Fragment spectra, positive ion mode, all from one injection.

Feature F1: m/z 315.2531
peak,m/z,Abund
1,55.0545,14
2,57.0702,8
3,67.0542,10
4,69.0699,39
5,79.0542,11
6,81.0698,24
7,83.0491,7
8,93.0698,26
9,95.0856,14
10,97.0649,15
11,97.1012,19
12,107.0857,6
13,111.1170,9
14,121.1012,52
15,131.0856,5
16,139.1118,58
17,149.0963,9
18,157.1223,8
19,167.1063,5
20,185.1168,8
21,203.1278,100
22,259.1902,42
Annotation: Putatively Dibutyl sebacate (C18H34O4, [M+H]+): CCCCOC(=O)CCCCCCCCC(=O)OCCCC. Retention 182 s.
Fragment ions: 55.0545 = C4H7+; 57.0702 = C4H9+; 67.0542 = C5H7+; 69.0699 = C5H9+; 79.0542 = C6H7+; 81.0698 = C6H9+; 83.0491 = C5H7O+; 93.0698 = C7H9+; 95.0856 = C7H11+; 97.0649 = C6H9O+; 97.1012 = C7H13+; 107.0857 = C8H11+; 111.1170 = C8H15+; 121.1012 = C9H13+; 131.0856 = C10H11+; 139.1118 = C9H15O+; 149.0963 = C10H13O+; 157.1223 = C9H17O2+; 167.1063 = C10H15O2+; 185.1168 = C10H17O3+; 203.1278 = C10H19O4+; 259.1902 = C14H27O4+ (C4H8 lost)

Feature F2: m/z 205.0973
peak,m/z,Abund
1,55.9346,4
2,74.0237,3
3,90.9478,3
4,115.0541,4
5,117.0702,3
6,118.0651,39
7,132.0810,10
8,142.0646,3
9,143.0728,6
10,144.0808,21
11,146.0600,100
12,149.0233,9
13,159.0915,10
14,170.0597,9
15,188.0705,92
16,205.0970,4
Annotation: Putatively Tryptophan (C11H12N2O2, [M+H]+): NC(Cc1c[nH]c2ccccc12)C(=O)O. Retention 178 s.
Fragment ions: 74.0237 = C2H4NO2+; 115.0541 = C9H7+ (C2H6N2O2 lost); 117.0702 = C9H9+ (C2H4N2O2 lost); 118.0651 = C8H8N+ (C3H5NO2 lost); 132.0810 = C9H10N+ (C2H3NO2 lost); 142.0646 = C10H8N+ (CH5NO2 lost); 144.0808 = C10H10N+ (CH3NO2 lost); 146.0600 = C9H8NO+ (C2H5NO lost); 159.0915 = C10H11N2+ tryptophan immonium; 170.0597 = C11H8NO+ (H2O + NH3 lost); 188.0705 = C11H10NO2+ (NH3 lost); 205.0970 = C11H13N2O2+ (precursor)

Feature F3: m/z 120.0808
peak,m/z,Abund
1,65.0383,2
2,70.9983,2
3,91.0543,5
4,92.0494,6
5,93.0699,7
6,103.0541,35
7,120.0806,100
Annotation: Ion formula C8H10N+; adduct and structure open. Likely class: Organonitrogen compounds. May be an in-source fragment. Estimated probability 1.00. Retention 174 s.
Fragment ions: 65.0383 = C5H5+ (C3H5N lost); 91.0543 = C7H7+ (CH3N lost); 92.0494 = C6H6N+ (C2H4 lost); 93.0699 = C7H9+ (HCN lost); 103.0541 = C8H7+ (NH3 lost); 120.0806 = C8H10N+ (precursor)

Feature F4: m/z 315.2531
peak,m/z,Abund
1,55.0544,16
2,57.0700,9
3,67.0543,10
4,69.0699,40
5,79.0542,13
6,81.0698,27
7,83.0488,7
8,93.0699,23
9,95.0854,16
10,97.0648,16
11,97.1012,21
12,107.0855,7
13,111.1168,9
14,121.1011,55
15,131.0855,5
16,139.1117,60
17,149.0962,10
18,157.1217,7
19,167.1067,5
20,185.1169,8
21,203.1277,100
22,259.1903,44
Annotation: [M+H]+, C18H34O4, CCCCOC(=O)CCCCCCCCC(=O)OCCCC, Dibutyl sebacate [level 2]. Retention 176 s.
Fragment ions: 55.0544 = C4H7+; 57.0700 = C4H9+; 67.0543 = C5H7+; 69.0699 = C5H9+; 79.0542 = C6H7+; 81.0698 = C6H9+; 83.0488 = C5H7O+; 93.0699 = C7H9+; 95.0854 = C7H11+; 97.0648 = C6H9O+; 97.1012 = C7H13+; 107.0855 = C8H11+; 111.1168 = C8H15+; 121.1011 = C9H13+; 131.0855 = C10H11+; 139.1117 = C9H15O+; 149.0962 = C10H13O+; 157.1217 = C9H17O2+; 167.1067 = C10H15O2+; 185.1169 = C10H17O3+; 203.1277 = C10H19O4+; 259.1903 = C14H27O4+ (C4H8 lost)

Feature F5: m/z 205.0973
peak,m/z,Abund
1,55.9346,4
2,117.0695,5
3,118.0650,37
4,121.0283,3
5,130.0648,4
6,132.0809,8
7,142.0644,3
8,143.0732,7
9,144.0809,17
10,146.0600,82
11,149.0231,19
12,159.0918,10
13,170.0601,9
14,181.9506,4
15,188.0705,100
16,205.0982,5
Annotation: Putatively Tryptophan (C11H12N2O2, [M+H]+): NC(Cc1c[nH]c2ccccc12)C(=O)O. Retention 186 s.
Fragment ions: 117.0695 = C9H9+ (C2H4N2O2 lost); 118.0650 = C8H8N+ (C3H5NO2 lost); 130.0648 = C9H8N+ indolylmethyl (quinolinium); 132.0809 = C9H10N+ (C2H3NO2 lost); 142.0644 = C10H8N+ (CH5NO2 lost); 144.0809 = C10H10N+ (CH3NO2 lost); 146.0600 = C9H8NO+ (C2H5NO lost); 159.0918 = C10H11N2+ tryptophan immonium; 170.0601 = C11H8NO+ (H2O + NH3 lost); 188.0705 = C11H10NO2+ (NH3 lost); 205.0982 = C11H13N2O2+ (precursor)

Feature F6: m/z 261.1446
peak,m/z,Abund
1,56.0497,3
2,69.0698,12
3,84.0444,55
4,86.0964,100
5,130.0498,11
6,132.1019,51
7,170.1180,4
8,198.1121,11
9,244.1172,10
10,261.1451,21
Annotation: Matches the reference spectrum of gamma-Glutamylleucine. Formula C11H20N2O5, ion [M+H]+, structure CC(C)CC(NC(=O)CCC(N)C(=O)O)C(=O)O. No standard was run, so an isomer is possible. Retention 184 s.
Fragment ions: 56.0497 = C3H6N+; 84.0444 = C4H6NO+; 86.0964 = C5H12N+; 130.0498 = C5H8NO3+; 132.1019 = C6H14NO2+; 170.1180 = C9H16NO2+ (C2H5NO3 lost); 198.1121 = C10H16NO3+ (CH5NO2 lost); 244.1172 = C11H18NO5+ (NH3 lost); 261.1451 = C11H21N2O5+ (precursor)

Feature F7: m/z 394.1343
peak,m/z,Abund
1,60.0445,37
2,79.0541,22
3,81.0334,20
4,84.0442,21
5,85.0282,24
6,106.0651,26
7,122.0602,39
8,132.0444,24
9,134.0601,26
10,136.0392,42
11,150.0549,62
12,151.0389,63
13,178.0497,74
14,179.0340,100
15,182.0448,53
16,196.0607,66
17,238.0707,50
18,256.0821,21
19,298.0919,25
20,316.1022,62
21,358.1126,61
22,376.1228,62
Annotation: Ion formula C15H24NO11+; adduct and structure open. Estimated probability 1.00. Retention 178 s.
Fragment ions: 60.0445 = C2H6NO+; 79.0541 = C6H7+; 81.0334 = C5H5O+; 84.0442 = C4H6NO+; 85.0282 = C4H5O2+; 106.0651 = C7H8N+; 122.0602 = C7H8NO+; 132.0444 = C8H6NO+; 134.0601 = C8H8NO+; 136.0392 = C7H6NO2+; 150.0549 = C8H8NO2+; 151.0389 = C8H7O3+; 178.0497 = C9H8NO3+; 179.0340 = C9H7O4+; 182.0448 = C8H8NO4+; 196.0607 = C9H10NO4+; 256.0821 = C11H14NO6+; 298.0919 = C13H16NO7+ (C2H8O4 lost); 316.1022 = C13H18NO8+ (C2H6O3 lost); 358.1126 = C15H20NO9+ (2 H2O lost); 376.1228 = C15H22NO10+ (H2O lost)

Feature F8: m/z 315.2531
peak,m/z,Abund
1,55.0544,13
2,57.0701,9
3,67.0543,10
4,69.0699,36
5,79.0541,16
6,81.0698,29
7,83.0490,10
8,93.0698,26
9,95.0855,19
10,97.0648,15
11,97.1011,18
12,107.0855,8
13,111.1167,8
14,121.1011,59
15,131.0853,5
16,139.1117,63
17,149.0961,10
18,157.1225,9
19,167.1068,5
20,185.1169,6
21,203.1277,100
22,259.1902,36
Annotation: [M+H]+, C18H34O4, CCCCOC(=O)CCCCCCCCC(=O)OCCCC, Dibutyl sebacate [level 2]. Retention 186 s.
Fragment ions: 55.0544 = C4H7+; 57.0701 = C4H9+; 67.0543 = C5H7+; 69.0699 = C5H9+; 79.0541 = C6H7+; 81.0698 = C6H9+; 83.0490 = C5H7O+; 93.0698 = C7H9+; 95.0855 = C7H11+; 97.0648 = C6H9O+; 97.1011 = C7H13+; 107.0855 = C8H11+; 111.1167 = C8H15+; 121.1011 = C9H13+; 131.0853 = C10H11+; 139.1117 = C9H15O+; 149.0961 = C10H13O+; 157.1225 = C9H17O2+; 167.1068 = C10H15O2+; 185.1169 = C10H17O3+; 203.1277 = C10H19O4+; 259.1902 = C14H27O4+ (C4H8 lost)

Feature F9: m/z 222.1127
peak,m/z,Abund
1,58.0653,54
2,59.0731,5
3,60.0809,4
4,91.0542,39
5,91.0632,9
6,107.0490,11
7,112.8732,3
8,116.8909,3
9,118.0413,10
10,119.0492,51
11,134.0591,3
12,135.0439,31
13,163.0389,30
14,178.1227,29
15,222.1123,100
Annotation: Ion formula C12H16NO3+; adduct and structure open. Estimated probability 1.00. Retention 183 s.
Fragment ions: 58.0653 = C3H8N+; 60.0809 = C3H10N+; 91.0542 = C7H7+; 107.0490 = C7H7O+; 118.0413 = C8H6O+•; 119.0492 = C8H7O+; 134.0591 = C8H8NO+ (C4H8O2 lost); 135.0439 = C8H7O2+ (C4H9NO lost); 163.0389 = C9H7O3+ (C3H9N lost); 178.1227 = C11H16NO+ (CO2 lost); 222.1123 = C12H16NO3+ (precursor)

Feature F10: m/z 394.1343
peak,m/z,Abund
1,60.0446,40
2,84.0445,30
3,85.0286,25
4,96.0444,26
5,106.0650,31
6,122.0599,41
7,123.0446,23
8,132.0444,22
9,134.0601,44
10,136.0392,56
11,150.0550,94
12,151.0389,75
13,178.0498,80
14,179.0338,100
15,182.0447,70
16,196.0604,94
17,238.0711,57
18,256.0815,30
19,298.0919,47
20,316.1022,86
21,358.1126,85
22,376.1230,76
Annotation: Ion formula C15H24NO11+; adduct and structure open. Estimated probability 1.00. Retention 186 s.
Fragment ions: 60.0446 = C2H6NO+; 84.0445 = C4H6NO+; 85.0286 = C4H5O2+; 96.0444 = C5H6NO+; 106.0650 = C7H8N+; 122.0599 = C7H8NO+; 123.0446 = C7H7O2+; 132.0444 = C8H6NO+; 134.0601 = C8H8NO+; 136.0392 = C7H6NO2+; 150.0550 = C8H8NO2+; 151.0389 = C8H7O3+; 178.0498 = C9H8NO3+; 179.0338 = C9H7O4+; 182.0447 = C8H8NO4+; 196.0604 = C9H10NO4+; 256.0815 = C11H14NO6+; 298.0919 = C13H16NO7+ (C2H8O4 lost); 316.1022 = C13H18NO8+ (C2H6O3 lost); 358.1126 = C15H20NO9+ (2 H2O lost); 376.1230 = C15H22NO10+ (H2O lost)

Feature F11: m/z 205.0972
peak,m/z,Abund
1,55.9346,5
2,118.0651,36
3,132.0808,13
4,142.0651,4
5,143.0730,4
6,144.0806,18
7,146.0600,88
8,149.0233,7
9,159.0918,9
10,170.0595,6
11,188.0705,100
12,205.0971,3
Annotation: Tryptophan, C11H12N2O2, [M+H]+, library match (level 2). SMILES NC(Cc1c[nH]c2ccccc12)C(=O)O. Retention 174 s.
Fragment ions: 118.0651 = C8H8N+ (C3H5NO2 lost); 132.0808 = C9H10N+ (C2H3NO2 lost); 142.0651 = C10H8N+ (CH5NO2 lost); 144.0806 = C10H10N+ (CH3NO2 lost); 146.0600 = C9H8NO+ (C2H5NO lost); 159.0918 = C10H11N2+ tryptophan immonium; 170.0595 = C11H8NO+ (H2O + NH3 lost); 188.0705 = C11H10NO2+ (NH3 lost); 205.0971 = C11H13N2O2+ (precursor)

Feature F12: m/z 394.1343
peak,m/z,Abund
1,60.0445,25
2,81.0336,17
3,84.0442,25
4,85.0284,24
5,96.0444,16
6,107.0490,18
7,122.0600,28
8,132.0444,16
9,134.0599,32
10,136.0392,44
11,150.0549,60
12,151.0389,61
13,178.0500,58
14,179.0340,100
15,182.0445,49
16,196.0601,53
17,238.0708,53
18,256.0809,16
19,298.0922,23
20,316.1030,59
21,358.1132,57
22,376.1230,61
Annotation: Ion formula C15H24NO11+; adduct and structure open. Estimated probability 1.00. Retention 182 s.
Fragment ions: 60.0445 = C2H6NO+; 81.0336 = C5H5O+; 84.0442 = C4H6NO+; 85.0284 = C4H5O2+; 96.0444 = C5H6NO+; 107.0490 = C7H7O+; 122.0600 = C7H8NO+; 132.0444 = C8H6NO+; 134.0599 = C8H8NO+; 136.0392 = C7H6NO2+; 150.0549 = C8H8NO2+; 151.0389 = C8H7O3+; 178.0500 = C9H8NO3+; 179.0340 = C9H7O4+; 182.0445 = C8H8NO4+; 196.0601 = C9H10NO4+; 256.0809 = C11H14NO6+; 298.0922 = C13H16NO7+ (C2H8O4 lost); 316.1030 = C13H18NO8+ (C2H6O3 lost); 358.1132 = C15H20NO9+ (2 H2O lost); 376.1230 = C15H22NO10+ (H2O lost)

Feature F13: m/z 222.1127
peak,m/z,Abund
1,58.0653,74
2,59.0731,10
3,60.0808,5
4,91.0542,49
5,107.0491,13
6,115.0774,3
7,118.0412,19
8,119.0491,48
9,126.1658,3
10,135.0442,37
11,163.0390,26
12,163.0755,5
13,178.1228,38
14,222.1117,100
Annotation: Ion formula C12H16NO3+; adduct and structure open. Estimated probability 1.00. Retention 187 s.
Fragment ions: 58.0653 = C3H8N+; 60.0808 = C3H10N+; 91.0542 = C7H7+; 107.0491 = C7H7O+; 118.0412 = C8H6O+•; 119.0491 = C8H7O+; 135.0442 = C8H7O2+ (C4H9NO lost); 163.0390 = C9H7O3+ (C3H9N lost); 163.0755 = C10H11O2+ (C2H5NO lost); 178.1228 = C11H16NO+ (CO2 lost); 222.1117 = C12H16NO3+ (precursor)

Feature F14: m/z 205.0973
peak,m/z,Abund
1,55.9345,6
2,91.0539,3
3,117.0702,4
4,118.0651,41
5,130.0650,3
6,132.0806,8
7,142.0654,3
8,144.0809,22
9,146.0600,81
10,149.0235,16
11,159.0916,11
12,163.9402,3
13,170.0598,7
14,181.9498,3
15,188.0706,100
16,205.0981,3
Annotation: [M+H]+, C11H12N2O2, NC(Cc1c[nH]c2ccccc12)C(=O)O, Tryptophan [level 2]. Retention 182 s.
Fragment ions: 91.0539 = C7H7+; 118.0651 = C8H8N+ (C3H5NO2 lost); 130.0650 = C9H8N+ indolylmethyl (quinolinium); 132.0806 = C9H10N+ (C2H3NO2 lost); 142.0654 = C10H8N+ (CH5NO2 lost); 144.0809 = C10H10N+ (CH3NO2 lost); 146.0600 = C9H8NO+ (C2H5NO lost); 159.0916 = C10H11N2+ tryptophan immonium; 170.0598 = C11H8NO+ (H2O + NH3 lost); 188.0706 = C11H10NO2+ (NH3 lost); 205.0981 = C11H13N2O2+ (precursor)

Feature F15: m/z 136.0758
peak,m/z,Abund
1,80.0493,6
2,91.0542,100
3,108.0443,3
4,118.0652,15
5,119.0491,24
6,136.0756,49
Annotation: Ion formula C8H10NO+; adduct and structure open. Estimated probability 1.00. Retention 187 s.
Fragment ions: 80.0493 = C5H6N+ (C3H4O lost); 91.0542 = C7H7+ (CH3NO lost); 118.0652 = C8H8N+ (H2O lost); 119.0491 = C8H7O+ (NH3 lost); 136.0756 = C8H10NO+ (precursor)

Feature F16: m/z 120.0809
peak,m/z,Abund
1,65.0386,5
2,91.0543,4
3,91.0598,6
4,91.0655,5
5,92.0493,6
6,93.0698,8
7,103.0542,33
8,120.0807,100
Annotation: Ion formula C8H10N+; adduct and structure open. May be an in-source fragment. Estimated probability 1.00. Retention 180 s.
Fragment ions: 65.0386 = C5H5+ (C3H5N lost); 91.0543 = C7H7+ (CH3N lost); 92.0493 = C6H6N+ (C2H4 lost); 93.0698 = C7H9+ (HCN lost); 103.0542 = C8H7+ (NH3 lost); 120.0807 = C8H10N+ (precursor)

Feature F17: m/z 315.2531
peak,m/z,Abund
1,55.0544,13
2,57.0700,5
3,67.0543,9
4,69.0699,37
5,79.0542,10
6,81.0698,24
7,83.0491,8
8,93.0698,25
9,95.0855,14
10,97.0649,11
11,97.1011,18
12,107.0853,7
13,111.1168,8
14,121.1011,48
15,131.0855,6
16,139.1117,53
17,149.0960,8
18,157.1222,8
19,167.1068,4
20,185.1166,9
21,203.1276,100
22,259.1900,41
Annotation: [M+H]+, C18H34O4, CCCCOC(=O)CCCCCCCCC(=O)OCCCC, Dibutyl sebacate [level 2]. Retention 179 s.
Fragment ions: 55.0544 = C4H7+; 57.0700 = C4H9+; 67.0543 = C5H7+; 69.0699 = C5H9+; 79.0542 = C6H7+; 81.0698 = C6H9+; 83.0491 = C5H7O+; 93.0698 = C7H9+; 95.0855 = C7H11+; 97.0649 = C6H9O+; 97.1011 = C7H13+; 107.0853 = C8H11+; 111.1168 = C8H15+; 121.1011 = C9H13+; 131.0855 = C10H11+; 139.1117 = C9H15O+; 149.0960 = C10H13O+; 157.1222 = C9H17O2+; 167.1068 = C10H15O2+; 185.1166 = C10H17O3+; 203.1276 = C10H19O4+; 259.1900 = C14H27O4+ (C4H8 lost)

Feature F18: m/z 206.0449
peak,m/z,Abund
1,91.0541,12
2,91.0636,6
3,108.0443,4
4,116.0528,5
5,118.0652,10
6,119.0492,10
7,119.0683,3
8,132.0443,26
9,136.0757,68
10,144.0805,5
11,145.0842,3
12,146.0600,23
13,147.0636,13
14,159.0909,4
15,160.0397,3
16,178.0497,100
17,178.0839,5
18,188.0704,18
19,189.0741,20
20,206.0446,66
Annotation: Ion formula C10H8NO4+; adduct and structure open. Estimated probability 1.00. Retention 178 s.
Chance of each structure for C10H7NO4 [M+H]+: xanthurenic acid, O=C(O)c1cc(O)c2cccc(O)c2n1 (28%); 6-hydroxykynurenic acid, O=C(O)c1cc(=O)c2cc(O)ccc2[nH]1 (9%); something else (63%)
Fragment ions: 91.0541 = C7H7+; 108.0443 = C6H6NO+ (C4H2O3 lost); 118.0652 = C8H8N+ (C2O4 lost); 119.0492 = C8H7O+ (C2HNO3 lost); 132.0443 = C8H6NO+ (C2H2O3 lost); 178.0497 = C9H8NO3+ (CO lost); 206.0446 = C10H8NO4+ (precursor)

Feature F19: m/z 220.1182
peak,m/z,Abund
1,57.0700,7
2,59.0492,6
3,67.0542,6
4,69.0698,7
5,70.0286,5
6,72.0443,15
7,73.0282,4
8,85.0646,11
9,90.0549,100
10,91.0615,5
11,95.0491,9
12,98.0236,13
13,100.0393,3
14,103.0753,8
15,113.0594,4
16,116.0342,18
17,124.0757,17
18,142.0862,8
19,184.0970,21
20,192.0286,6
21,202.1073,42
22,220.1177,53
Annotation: Neutral formula C9H17NO5 ([M+H]+); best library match pantothenic acid, SMILES CC(C)(CO)C(O)C(=O)NCCC(=O)O. Retention 179 s.
Fragment ions: 57.0700 = C4H9+; 59.0492 = C3H7O+; 67.0542 = C5H7+; 69.0698 = C5H9+; 70.0286 = C3H4NO+; 72.0443 = C3H6NO+; 73.0282 = C3H5O2+; 85.0646 = C5H9O+; 90.0549 = C3H8NO2+; 95.0491 = C6H7O+; 98.0236 = C4H4NO2+; 100.0393 = C4H6NO2+; 103.0753 = C5H11O2+; 113.0594 = C6H9O2+; 116.0342 = C4H6NO3+; 124.0757 = C7H10NO+ (C2H8O4 lost); 142.0862 = C7H12NO2+ (C2H6O3 lost); 184.0970 = C9H14NO3+ (2 H2O lost); 202.1073 = C9H16NO4+ (H2O lost); 220.1177 = C9H18NO5+ (precursor)

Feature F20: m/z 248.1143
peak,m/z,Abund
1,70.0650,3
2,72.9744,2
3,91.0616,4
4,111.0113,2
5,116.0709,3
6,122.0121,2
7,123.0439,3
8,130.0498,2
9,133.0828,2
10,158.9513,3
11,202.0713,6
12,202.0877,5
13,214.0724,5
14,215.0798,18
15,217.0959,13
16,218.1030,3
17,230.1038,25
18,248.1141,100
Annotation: Likely formula C11H13N5O2 ([M+H]+, ion C11H14N5O2+). Estimated probability 0.74. Retention 181 s.
Chance of each structure for C11H13N5O2 [M+H]+: CC(CO)c1cn2c3nc[nH]c3c(=O)n(C)c2n1 (in silico) (17%); something else (83%)
Fragment ions: 70.0650 = C4H8N+; 116.0709 = C5H10NO2+; 123.0439 = C7H7O2+; 202.0713 = C9H8N5O+ (C2H6O lost); 214.0724 = C10H8N5O+ (CH6O lost); 215.0798 = C10H9N5O+•; 217.0959 = C10H11N5O+•; 218.1030 = C10H12N5O+ (CH2O lost); 230.1038 = C11H12N5O+ (H2O lost); 248.1141 = C11H14N5O2+ (precursor)

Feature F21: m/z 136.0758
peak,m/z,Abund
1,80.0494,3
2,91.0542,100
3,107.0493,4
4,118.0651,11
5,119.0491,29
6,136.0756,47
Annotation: Ion formula C8H10NO+; adduct and structure open. Estimated probability 1.00. Retention 176 s.
Fragment ions: 91.0542 = C7H7+ (CH3NO lost); 107.0493 = C7H7O+ (CH3N lost); 118.0651 = C8H8N+ (H2O lost); 119.0491 = C8H7O+ (NH3 lost); 136.0756 = C8H10NO+ (precursor)

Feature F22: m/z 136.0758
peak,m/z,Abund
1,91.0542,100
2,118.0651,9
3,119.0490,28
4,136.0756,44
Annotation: Ion formula C8H10NO+; adduct and structure open. Estimated probability 1.00. Retention 180 s.
Fragment ions: 91.0542 = C7H7+ (CH3NO lost); 118.0651 = C8H8N+ (H2O lost); 119.0490 = C8H7O+ (NH3 lost); 136.0756 = C8H10NO+ (precursor)

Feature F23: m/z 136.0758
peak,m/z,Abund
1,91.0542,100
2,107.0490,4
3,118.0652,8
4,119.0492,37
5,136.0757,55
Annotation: Ion formula C8H10NO+; adduct and structure open. Estimated probability 1.00. Retention 183 s.
Fragment ions: 91.0542 = C7H7+ (CH3NO lost); 118.0652 = C8H8N+ (H2O lost); 119.0492 = C8H7O+ (NH3 lost); 136.0757 = C8H10NO+ (precursor)

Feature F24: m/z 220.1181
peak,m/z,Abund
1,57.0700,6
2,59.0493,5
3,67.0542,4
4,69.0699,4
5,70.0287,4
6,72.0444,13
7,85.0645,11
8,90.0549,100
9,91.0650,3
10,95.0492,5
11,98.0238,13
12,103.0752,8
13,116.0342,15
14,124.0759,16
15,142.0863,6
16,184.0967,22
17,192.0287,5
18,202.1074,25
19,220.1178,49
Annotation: pantothenic acid, C9H17NO5, [M+H]+, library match (level 2). SMILES CC(C)(CO)C(O)C(=O)NCCC(=O)O. Retention 175 s.
Fragment ions: 57.0700 = C4H9+; 59.0493 = C3H7O+; 67.0542 = C5H7+; 69.0699 = C5H9+; 70.0287 = C3H4NO+; 72.0444 = C3H6NO+; 85.0645 = C5H9O+; 90.0549 = C3H8NO2+; 95.0492 = C6H7O+; 98.0238 = C4H4NO2+; 103.0752 = C5H11O2+; 116.0342 = C4H6NO3+; 124.0759 = C7H10NO+ (C2H8O4 lost); 142.0863 = C7H12NO2+ (C2H6O3 lost); 184.0967 = C9H14NO3+ (2 H2O lost); 202.1074 = C9H16NO4+ (H2O lost); 220.1178 = C9H18NO5+ (precursor)

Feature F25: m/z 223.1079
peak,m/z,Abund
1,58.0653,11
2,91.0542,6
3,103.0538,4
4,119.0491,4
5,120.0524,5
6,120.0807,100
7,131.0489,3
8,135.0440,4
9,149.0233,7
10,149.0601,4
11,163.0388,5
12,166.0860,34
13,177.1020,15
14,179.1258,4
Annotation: C11H14N2O3, [M+H]+: Glycyl-L-phenylalanine or an isomer (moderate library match). NCC(=O)NC(Cc1ccccc1)C(=O)O. Retention 176 s.
Fragment ions: 58.0653 = C3H8N+; 103.0538 = C8H7+; 119.0491 = C8H7O+; 120.0807 = C8H10N+; 131.0489 = C9H7O+ (C2H8N2O2 lost); 149.0601 = C9H9O2+ (C2H6N2O lost); 166.0860 = C9H12NO2+ (C2H3NO lost); 177.1020 = C10H13N2O+ (CH2O2 lost)

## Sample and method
Organism or sample type: Mus musculus
Instrument: Q Exactive
Material: feces
Extract: 70% methanol
Genotype: heterozygous Baat knockout
Study: BAAT knockout mouse metabolome
Keywords: Mouse, bile acid, BAAT
Repository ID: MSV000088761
